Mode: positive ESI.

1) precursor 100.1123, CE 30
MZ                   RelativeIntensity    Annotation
51.991               6
55.055               89                   C4H7+ loss of C2H7N
56.050               9                    C3H6N+ loss of C3H8
58.030               42
59.050               9
69.034               30
72.045               19
72.891               6
82.030               7
83.086               100                  C6H11+ loss of NH3
-> Composition C6H14N+; not identified further. (p = 0.97). tR 864 s.

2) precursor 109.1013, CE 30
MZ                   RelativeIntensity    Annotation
55.055               16                   C4H7+ loss of C4H6
67.055               100                  C5H7+ loss of C3H6
79.055               19                   C6H7+ loss of C2H6
81.071               50                   C6H9+ loss of C2H4
109.101              92                   precursor
-> Composition C8H13+; not identified further. (p = 1.00). tR 856 s.

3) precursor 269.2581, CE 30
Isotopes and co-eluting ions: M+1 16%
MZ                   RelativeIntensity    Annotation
57.071               10                   C4H9+
61.041               12
69.071               12                   C5H9+
71.086               6                    C5H11+
73.040               100                  C2H5N2O+
81.071               4
83.086               12                   C6H11+
85.102               5                    C6H13+
95.086               4                    C7H11+
97.102               14                   C7H13+
109.101              6                    C8H13+
111.118              7                    C8H15+
226.254              4
269.259              42                   precursor
-> C16H33N2O+; most likely C16H32N2O as [M+H]+. No structure assigned. (p = 0.79). tR 847 s.

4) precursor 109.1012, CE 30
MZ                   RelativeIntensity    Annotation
67.055               100                  C5H7+ loss of C3H6
79.055               25                   C6H7+ loss of C2H6
81.071               31                   C6H9+ loss of C2H4
109.101              88                   precursor
-> Composition C8H13+; not identified further. (p = 1.00). tR 868 s.

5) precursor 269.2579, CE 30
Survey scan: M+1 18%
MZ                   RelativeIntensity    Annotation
57.071               7                    C4H9+
61.041               15
69.071               9                    C5H9+
71.086               5                    C5H11+
73.040               100                  C2H5N2O+
81.071               4                    C6H9+
83.086               11                   C6H11+
95.086               7                    C7H11+
97.102               10                   C7H13+
111.118              6                    C8H15+
195.102              4
226.254              8                    C15H32N+ loss of HNCO
252.231              5
269.259              58                   precursor
-> C16H33N2O+; most likely C16H32N2O as [M+H]+. No structure assigned. (p = 0.80). tR 857 s.

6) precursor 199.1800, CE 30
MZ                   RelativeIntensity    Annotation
55.055               9                    C4H7+
57.071               12                   C4H9+
69.071               32                   C5H9+
73.041               46                   C2H5N2O+
74.097               100                  C4H12N+
81.071               11                   C6H9+
83.086               24                   C6H11+
97.101               9                    C7H13+
100.076              31                   C5H10NO+ loss of C6H13N
106.964              17
111.118              22                   C8H15+ loss of C3H8N2O
121.102              9                    C9H13+ loss of C2H10N2O
152.970              12
199.181              95                   precursor
-> C11H23N2O+; most likely C11H22N2O as [M+H]+. No structure assigned. (p = 0.90). tR 846 s.
Candidates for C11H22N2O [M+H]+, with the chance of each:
- 3-cyclohexyl-1,1-diethylurea, CCN(CC)C(=O)NC1CCCCC1, p=10%
- not listed, p=90%

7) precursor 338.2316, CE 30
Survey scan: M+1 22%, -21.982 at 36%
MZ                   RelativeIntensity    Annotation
57.071               99                   C4H9+
69.071               71                   C5H9+
71.086               68                   C5H11+
81.071               66                   C6H9+
83.086               100                  C6H11+
95.086               69                   C7H11+
97.102               92                   C7H13+
100.076              39
109.101              52                   C8H13+
111.117              71                   C8H15+
121.101              44                   C9H13+
135.116              45
201.090              38
275.162              48
-> Composition C19H32NO4+; not identified further. (p = 0.99). tR 865 s.

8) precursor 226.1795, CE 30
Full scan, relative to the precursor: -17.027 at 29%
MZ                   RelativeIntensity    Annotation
57.071               25                   C4H9+
69.071               28                   C5H9+
73.040               24
81.071               44                   C6H9+
83.086               45                   C6H11+
95.086               47                   C7H11+
107.086              28                   C8H11+
109.101              40                   C8H13+
121.101              33                   C9H13+
149.133              26                   C11H17+ loss of C2H7NO2
163.148              60                   C12H19+ loss of CH5NO2
180.175              90                   C12H22N+ loss of CH2O2
181.159              24                   C12H21O+ loss of CH3NO
226.180              100                  precursor
-> Composition C13H24NO2+; not identified further. (p = 1.00). tR 837 s.
Candidates, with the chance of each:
- 13-amino-13-oxotridecanoic acid, NC(=O)CCCCCCCCCCCC(=O)O as [M+H-H2O]+ (in silico), p=9%
- azacyclotetradecane-2,14-dione, O=C1CCCCCCCCCCCC(=O)N1 as [M+H]+, p=3%
- 12-(methylamino)-12-oxododecanoic acid, CNC(=O)CCCCCCCCCCC(=O)O as [M+H-H2O]+, p=3%
- not listed, p=85%

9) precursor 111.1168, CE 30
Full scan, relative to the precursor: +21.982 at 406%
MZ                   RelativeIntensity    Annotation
55.055               50                   C4H7+ loss of C4H8
69.071               100                  C5H9+ loss of C3H6
71.075               25
80.014               14
83.086               13                   C6H11+ loss of C2H4
-> Composition C8H15+; not identified further. (p = 1.00). tR 849 s.

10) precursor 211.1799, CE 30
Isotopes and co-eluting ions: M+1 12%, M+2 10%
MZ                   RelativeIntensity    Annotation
69.071               5                    C5H9+
73.040               13                   C2H5N2O+
81.071               31                   C6H9+
83.086               5                    C6H11+
84.081               5                    C5H10N+
95.086               28                   C7H11+
98.097               17                   C6H12N+
109.101              14                   C8H13+
127.087              5                    C6H11N2O+ loss of C6H12
141.102              26                   C7H13N2O+ loss of C5H10
151.149              22                   C11H19+ loss of CH4N2O
168.175              99                   C11H22N+ loss of HNCO
169.179              4
211.180              100                  precursor
-> Composition C12H23N2O+; not identified further. (p = 0.97). tR 838 s.

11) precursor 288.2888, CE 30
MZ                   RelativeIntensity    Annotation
57.071               5                    C4H9+
71.086               5                    C5H11+
85.102               3                    C6H13+
88.076               6                    C4H10NO+
97.102               2                    C7H13+
106.087              23                   C4H12NO2+
107.050              5
119.085              20
121.101              1                    C9H13+
135.080              6
137.096              1
149.134              1                    C11H17+
226.180              3
288.290              100                  precursor
-> Composition C17H38NO2+; not identified further. (p = 0.95). tR 830 s.

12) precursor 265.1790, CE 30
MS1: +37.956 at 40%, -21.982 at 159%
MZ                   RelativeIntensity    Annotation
57.071               32                   C4H9+
67.055               30                   C5H7+
69.071               30                   C5H9+
71.050               41                   C4H7O+
81.071               45                   C6H9+
83.086               54                   C6H11+
85.065               32                   C5H9O+
95.086               100                  C7H11+
97.102               35                   C7H13+
109.101              78                   C8H13+
123.117              29                   C9H15+
136.062              80
239.202              55
249.185              35
-> Composition C16H25O3+; not identified further. (p = 0.98). tR 833 s.

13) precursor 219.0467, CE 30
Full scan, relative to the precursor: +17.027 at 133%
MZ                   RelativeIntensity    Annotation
53.040               26                   C4H5+
57.071               11
59.050               7
77.039               5                    C6H5+ phenyl
95.049               18                   C6H7O+
105.045              17
131.085              4                    C10H11+ loss of C2O2S
137.107              13
141.001              100                  C6H5O2S+ (piece *S(=O)(=O)c1ccccc1)
149.096              6
159.118              6
177.091              4
201.128              5
219.049              72                   precursor
-> Best structure, with high confidence: Diphenylsulfone, O=S(=O)(c1ccccc1)c1ccccc1 (C12H10O2S, [M+H]+). Likely class: Benzene and substituted derivatives. (p = 0.91). tR 833 s.
Candidates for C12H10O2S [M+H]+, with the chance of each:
- Diphenylsulfone, O=S(=O)(c1ccccc1)c1ccccc1, p=91%
- not listed, p=9%

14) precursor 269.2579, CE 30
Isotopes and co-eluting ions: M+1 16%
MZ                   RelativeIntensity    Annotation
57.071               13                   C4H9+
61.041               11
69.071               16                   C5H9+
71.086               10                   C5H11+
73.040               100                  C2H5N2O+
81.071               6                    C6H9+
83.086               17                   C6H11+
95.086               8                    C7H11+
97.102               17                   C7H13+
109.101              8                    C8H13+
111.118              7                    C8H15+
121.101              5                    C9H13+
125.132              5                    C9H17+
269.258              42                   precursor
-> C16H33N2O+; most likely C16H32N2O as [M+H]+. No structure assigned. (p = 0.78). tR 836 s.

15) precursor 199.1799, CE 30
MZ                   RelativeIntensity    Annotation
57.071               11                   C4H9+
69.071               46                   C5H9+
71.050               9                    C4H7O+
73.040               44                   C2H5N2O+
74.097               100                  C4H12N+
81.071               12                   C6H9+
83.086               25                   C6H11+
95.086               10                   C7H11+
97.102               9                    C7H13+
100.076              27                   C5H10NO+ loss of C6H13N
106.964              23
111.118              32                   C8H15+ loss of C3H8N2O
152.970              12
199.181              93                   precursor
-> C11H23N2O+; most likely C11H22N2O as [M+H]+. No structure assigned. (p = 0.91). tR 858 s.
Candidates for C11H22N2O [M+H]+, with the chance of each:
- 3-cyclohexyl-1,1-diethylurea, CCN(CC)C(=O)NC1CCCCC1, p=10%
- not listed, p=90%

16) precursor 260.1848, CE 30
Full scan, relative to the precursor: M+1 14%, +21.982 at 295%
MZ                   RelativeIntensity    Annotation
57.071               31                   C4H9+
69.071               48                   C5H9+
81.071               23                   C6H9+
83.086               52                   C6H11+
88.076               47                   C4H10NO+
95.086               78                   C7H11+
97.102               29                   C7H13+
101.061              40                   C5H9O2+
106.087              60                   C4H12NO2+
109.102              40                   C8H13+
123.117              14                   C9H15+
151.149              100                  C11H19+
199.170              23                   C12H23O2+ loss of CH3NO2
242.195              20
-> Composition C13H26NO4+; not identified further. (p = 0.99). tR 835 s.

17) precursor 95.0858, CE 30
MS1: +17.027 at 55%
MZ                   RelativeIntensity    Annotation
53.039               17                   C4H5+ loss of C3H6
55.055               21                   C4H7+ loss of C3H4
67.055               77                   C5H7+ loss of C2H4
95.086               100                  precursor
-> Composition C7H11+; not identified further. (p = 1.00). tR 834 s.

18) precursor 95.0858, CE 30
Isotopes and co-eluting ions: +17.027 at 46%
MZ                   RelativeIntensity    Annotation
53.040               17
55.055               24                   C4H7+ loss of C3H4
67.055               100                  C5H7+ loss of C2H4
95.086               97                   precursor
-> Composition C7H11+; not identified further. (p = 1.00). tR 868 s.

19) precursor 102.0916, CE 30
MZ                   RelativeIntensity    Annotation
57.071               7                    C4H9+ loss of CH3NO
58.066               34                   C3H8N+ loss of C2H4O
72.082               17                   C4H10N+ loss of CH2O
74.097               100                  C4H12N+ loss of CO
87.069               4
-> Composition C5H12NO+; not identified further. (p = 0.94). tR 863 s.

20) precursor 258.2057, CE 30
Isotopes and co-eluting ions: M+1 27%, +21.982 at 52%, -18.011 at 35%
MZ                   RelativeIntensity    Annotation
57.070               19                   C4H9+
69.071               27                   C5H9+
81.071               32                   C6H9+
83.086               30                   C6H11+
95.086               51                   C7H11+
97.102               18                   C7H13+
109.101              34                   C8H13+
121.101              24                   C9H13+
123.117              20                   C9H15+
149.132              27
163.148              43                   C12H19+ loss of C2H9NO3
180.175              20                   C12H22N+ loss of C2H6O3
226.180              100                  C13H24NO2+ loss of CH4O
240.194              18
-> Composition C14H28NO3+; not identified further. (p = 0.99). tR 845 s.

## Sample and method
Species: Homo sapiens
Acquired on: Agilent 6545 QTOF
Extract: 80% methanol
Strain: MDA-MB-231
Genotype: KDM2B knockdown (shKDM2B)
Material: breast cancer cells
Sample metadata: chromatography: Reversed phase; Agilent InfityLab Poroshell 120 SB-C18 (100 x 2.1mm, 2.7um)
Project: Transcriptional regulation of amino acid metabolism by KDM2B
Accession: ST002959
